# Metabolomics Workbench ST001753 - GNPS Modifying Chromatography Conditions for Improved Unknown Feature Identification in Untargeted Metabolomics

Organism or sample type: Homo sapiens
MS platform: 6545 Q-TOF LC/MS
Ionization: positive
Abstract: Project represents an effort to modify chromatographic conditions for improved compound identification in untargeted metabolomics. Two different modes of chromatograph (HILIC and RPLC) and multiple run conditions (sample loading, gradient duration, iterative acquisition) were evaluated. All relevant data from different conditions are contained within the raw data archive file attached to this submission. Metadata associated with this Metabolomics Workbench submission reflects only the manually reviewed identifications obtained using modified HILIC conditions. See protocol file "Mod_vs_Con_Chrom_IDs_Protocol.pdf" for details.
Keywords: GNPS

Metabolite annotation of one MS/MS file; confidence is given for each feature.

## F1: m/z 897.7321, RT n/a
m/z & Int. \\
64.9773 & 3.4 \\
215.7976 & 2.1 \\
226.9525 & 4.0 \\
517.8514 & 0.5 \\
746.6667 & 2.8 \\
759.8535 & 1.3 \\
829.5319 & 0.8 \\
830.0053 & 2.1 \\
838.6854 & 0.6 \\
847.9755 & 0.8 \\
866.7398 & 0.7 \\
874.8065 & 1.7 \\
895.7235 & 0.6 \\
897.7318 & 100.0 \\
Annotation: No confident match or formula.

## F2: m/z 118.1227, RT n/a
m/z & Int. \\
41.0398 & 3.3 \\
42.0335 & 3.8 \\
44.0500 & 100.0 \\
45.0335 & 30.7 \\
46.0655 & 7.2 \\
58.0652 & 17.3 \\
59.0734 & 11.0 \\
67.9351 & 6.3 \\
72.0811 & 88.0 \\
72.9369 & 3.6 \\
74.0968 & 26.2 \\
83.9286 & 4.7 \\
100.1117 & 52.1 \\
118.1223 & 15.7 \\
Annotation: N,N-Diethylethanolamine, C6H15NO, [M+H]+, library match (level 2). SMILES C(C)N(CC)CCO

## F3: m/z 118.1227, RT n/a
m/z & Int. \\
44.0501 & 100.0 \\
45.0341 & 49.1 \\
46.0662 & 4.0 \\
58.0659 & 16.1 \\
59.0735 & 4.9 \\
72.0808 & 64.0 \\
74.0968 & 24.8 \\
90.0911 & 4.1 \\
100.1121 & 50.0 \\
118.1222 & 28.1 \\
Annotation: Putatively N,N-Diethylethanolamine (C6H15NO, [M+H]+): CCN(CC)CCO

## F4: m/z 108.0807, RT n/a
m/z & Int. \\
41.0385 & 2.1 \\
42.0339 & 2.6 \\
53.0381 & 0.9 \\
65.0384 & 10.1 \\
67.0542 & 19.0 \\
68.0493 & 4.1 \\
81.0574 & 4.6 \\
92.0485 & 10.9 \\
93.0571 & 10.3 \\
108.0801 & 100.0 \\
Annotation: Composition C7H10N+; not identified further. Estimated probability 1.00.

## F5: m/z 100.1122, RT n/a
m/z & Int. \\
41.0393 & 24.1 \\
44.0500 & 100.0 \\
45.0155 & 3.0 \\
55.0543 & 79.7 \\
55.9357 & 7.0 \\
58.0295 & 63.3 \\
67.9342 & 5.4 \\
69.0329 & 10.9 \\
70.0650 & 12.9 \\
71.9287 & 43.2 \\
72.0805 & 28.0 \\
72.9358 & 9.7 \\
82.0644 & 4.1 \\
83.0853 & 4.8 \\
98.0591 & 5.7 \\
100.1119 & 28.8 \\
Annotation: Likely formula C6H13N ([M+H]+, ion C6H14N+). Estimated probability 0.97.
Possible structures for C6H13N [M+H]+ (probability): 0.13 CC1CCCCN1; 0.06 Cyclohexylamine, NC1CCCCC1; 0.03 2,5-dimethylpyrrolidine, CC1CCC(C)N1; 0.78 none of these

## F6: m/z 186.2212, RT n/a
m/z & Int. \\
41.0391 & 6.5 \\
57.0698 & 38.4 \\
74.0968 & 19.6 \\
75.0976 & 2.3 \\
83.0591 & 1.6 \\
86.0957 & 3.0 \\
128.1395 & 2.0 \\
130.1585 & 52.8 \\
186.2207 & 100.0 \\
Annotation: Composition C12H28N+; not identified further. Estimated probability 1.00.

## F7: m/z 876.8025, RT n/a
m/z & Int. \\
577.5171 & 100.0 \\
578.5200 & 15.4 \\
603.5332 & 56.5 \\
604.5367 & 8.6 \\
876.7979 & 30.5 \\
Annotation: [M+NH4]+ of TG 52:2, C55H102O6 (rule-based lipid annotation).

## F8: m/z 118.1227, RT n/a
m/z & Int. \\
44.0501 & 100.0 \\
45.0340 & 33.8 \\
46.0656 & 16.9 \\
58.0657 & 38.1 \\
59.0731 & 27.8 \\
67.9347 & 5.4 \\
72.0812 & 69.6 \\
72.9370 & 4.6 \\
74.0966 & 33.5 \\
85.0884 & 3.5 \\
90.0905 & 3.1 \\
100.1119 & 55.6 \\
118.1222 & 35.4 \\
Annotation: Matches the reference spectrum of N,N-Diethylethanolamine. Formula C6H15NO, ion [M+H]+, structure CCN(CC)CCO.

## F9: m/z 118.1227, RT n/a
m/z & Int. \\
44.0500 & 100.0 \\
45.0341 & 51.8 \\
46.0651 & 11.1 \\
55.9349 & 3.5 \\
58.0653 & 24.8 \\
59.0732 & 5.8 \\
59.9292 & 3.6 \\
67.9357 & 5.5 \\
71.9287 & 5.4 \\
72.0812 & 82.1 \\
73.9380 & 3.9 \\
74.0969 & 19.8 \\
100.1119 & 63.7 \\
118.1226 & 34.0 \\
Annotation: C6H15NO, seen as [M+H]+. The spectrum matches N,N-Diethylethanolamine, CCN(CC)CCO (MSI level 2).

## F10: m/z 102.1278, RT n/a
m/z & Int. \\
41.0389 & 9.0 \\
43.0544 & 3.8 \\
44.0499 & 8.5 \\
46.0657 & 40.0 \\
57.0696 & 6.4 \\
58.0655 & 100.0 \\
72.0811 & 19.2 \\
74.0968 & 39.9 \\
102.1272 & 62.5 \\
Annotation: Composition C6H16N+; not identified further. Estimated probability 1.00.

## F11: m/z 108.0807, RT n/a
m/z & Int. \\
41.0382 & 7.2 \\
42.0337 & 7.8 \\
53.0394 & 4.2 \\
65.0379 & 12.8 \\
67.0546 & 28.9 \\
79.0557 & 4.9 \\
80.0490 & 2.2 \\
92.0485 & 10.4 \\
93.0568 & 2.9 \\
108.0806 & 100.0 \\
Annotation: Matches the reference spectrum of 2,6-Dimethylpyridine. Formula C7H9N, ion [M+H]+, structure Cc1cccc(C)n1.

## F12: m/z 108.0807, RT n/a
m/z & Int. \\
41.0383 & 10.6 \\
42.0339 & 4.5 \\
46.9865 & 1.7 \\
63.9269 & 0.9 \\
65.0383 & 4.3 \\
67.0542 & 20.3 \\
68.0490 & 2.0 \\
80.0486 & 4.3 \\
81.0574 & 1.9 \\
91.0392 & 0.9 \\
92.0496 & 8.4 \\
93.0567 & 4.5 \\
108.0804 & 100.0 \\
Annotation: Formula C7H9N, ion [M+H]+. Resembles 2,6-Dimethylpyridine (Cc1cccc(C)n1) but not peak for peak; possibly an isomer.

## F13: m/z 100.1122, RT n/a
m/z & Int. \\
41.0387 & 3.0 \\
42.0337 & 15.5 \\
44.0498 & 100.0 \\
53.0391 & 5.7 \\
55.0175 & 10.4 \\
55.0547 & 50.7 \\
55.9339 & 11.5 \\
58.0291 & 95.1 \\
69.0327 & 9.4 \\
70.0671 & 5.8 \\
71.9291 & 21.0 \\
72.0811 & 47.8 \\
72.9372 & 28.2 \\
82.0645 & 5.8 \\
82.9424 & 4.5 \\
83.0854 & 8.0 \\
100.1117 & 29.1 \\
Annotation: Likely formula C6H13N ([M+H]+, ion C6H14N+). Estimated probability 0.97.
Possible structures for C6H13N [M+H]+ (probability): 0.13 CC1CCCCN1; 0.06 Cyclohexylamine, NC1CCCCC1; 0.03 2,5-dimethylpyrrolidine, CC1CCC(C)N1; 0.78 none of these

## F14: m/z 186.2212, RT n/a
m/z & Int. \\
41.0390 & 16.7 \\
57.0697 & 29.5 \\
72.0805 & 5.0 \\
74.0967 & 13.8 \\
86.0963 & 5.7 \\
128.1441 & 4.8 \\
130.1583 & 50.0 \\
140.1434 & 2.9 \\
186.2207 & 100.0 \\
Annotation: Level 2: Tributylamine | C12H27N | [M+H]+ | CCCCN(CCCC)CCCC

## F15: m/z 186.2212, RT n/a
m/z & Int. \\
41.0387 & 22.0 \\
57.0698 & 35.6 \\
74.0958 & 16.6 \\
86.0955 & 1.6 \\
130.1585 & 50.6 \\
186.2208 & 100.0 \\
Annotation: Composition C12H28N+; not identified further. Estimated probability 1.00.

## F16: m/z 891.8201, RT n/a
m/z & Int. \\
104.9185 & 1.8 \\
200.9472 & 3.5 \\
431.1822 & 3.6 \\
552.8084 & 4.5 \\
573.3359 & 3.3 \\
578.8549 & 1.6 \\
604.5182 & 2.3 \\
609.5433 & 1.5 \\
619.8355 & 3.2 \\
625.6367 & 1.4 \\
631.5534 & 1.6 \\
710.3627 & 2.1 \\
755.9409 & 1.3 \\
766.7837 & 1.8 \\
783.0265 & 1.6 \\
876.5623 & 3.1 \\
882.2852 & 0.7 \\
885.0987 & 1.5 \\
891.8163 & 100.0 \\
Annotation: No confident match or formula.

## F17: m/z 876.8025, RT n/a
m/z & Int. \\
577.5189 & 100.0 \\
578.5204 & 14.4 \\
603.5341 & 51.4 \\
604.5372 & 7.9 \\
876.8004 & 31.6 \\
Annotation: triacylglycerol; TG 52:2; C55H102O6; [M+NH4]+.

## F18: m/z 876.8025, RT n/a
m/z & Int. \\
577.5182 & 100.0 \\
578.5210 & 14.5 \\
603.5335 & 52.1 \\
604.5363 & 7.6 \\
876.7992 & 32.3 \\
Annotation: Lipid: TG 52:2 (C55H102O6, [M+NH4]+).

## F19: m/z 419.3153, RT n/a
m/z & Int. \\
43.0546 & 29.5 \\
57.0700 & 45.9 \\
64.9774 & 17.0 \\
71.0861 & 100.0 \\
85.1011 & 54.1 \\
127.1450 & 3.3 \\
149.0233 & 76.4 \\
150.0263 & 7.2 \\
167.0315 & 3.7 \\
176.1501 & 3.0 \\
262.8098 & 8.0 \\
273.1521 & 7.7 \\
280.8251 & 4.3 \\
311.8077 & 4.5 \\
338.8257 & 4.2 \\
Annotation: [M+H]+ of Bis(3,5,5-trimethylhexyl) phthalate (C26H42O4); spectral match. CC(CCOC(=O)c1ccccc1C(=O)OCCC(C)CC(C)(C)C)CC(C)(C)C Could also be Maxacalcitol (C=C1C(=CC=C2CCCC3(C)C2CCC3C(C)OCCC(C)(C)O)CC(O)CC1O).

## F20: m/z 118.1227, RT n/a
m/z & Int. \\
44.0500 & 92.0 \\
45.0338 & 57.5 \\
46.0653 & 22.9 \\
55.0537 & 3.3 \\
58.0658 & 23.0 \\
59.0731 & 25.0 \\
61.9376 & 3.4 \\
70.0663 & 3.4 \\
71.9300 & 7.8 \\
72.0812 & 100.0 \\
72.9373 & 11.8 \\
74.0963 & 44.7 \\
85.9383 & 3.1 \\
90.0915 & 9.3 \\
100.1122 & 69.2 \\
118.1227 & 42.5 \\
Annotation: [M+H]+ of N,N-Diethylethanolamine (C6H15NO); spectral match. CCN(CC)CCO

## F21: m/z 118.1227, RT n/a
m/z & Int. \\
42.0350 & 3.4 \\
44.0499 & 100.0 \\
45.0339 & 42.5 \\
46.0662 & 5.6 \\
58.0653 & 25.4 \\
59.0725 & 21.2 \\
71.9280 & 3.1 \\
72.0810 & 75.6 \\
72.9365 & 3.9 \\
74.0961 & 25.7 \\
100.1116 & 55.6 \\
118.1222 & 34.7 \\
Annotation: C6H15NO, seen as [M+H]+. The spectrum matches N,N-Diethylethanolamine, CCN(CC)CCO (MSI level 2).

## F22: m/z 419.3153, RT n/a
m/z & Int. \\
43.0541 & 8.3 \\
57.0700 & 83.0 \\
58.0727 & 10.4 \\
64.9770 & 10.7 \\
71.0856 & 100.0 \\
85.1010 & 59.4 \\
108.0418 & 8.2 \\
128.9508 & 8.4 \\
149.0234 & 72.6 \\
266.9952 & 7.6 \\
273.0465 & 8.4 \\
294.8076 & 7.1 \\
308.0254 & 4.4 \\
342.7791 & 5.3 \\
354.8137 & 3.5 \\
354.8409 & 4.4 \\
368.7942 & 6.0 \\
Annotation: C26H42O4, seen as [M+H]+. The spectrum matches Bis(3,5,5-trimethylhexyl) phthalate, CC(CCOC(=O)c1ccccc1C(=O)OCCC(C)CC(C)(C)C)CC(C)(C)C (MSI level 2). No standard was run, so an isomer is possible.

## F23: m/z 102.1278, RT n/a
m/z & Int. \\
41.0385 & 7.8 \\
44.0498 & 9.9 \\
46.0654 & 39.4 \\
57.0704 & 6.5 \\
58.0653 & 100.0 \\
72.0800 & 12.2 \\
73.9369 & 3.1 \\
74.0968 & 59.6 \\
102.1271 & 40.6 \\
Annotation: Composition C6H16N+; not identified further. Estimated probability 1.00.

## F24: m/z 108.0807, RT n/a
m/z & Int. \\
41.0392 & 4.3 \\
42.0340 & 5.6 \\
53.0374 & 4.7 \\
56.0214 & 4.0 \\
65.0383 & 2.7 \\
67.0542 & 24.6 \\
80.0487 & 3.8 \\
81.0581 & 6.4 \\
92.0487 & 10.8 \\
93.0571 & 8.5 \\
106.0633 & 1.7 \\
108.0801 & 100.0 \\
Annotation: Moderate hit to 2,6-Dimethylpyridine, Cc1cccc(C)n1; C7H9N as [M+H]+. The formula is firmer than the structure.

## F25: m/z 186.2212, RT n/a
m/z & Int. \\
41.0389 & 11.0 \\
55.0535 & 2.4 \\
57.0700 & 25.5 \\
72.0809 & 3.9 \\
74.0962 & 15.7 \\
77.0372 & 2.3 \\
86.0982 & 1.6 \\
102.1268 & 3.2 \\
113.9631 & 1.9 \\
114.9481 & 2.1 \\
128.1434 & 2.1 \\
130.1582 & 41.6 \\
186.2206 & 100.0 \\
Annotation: Composition C12H28N+; not identified further. Estimated probability 1.00.
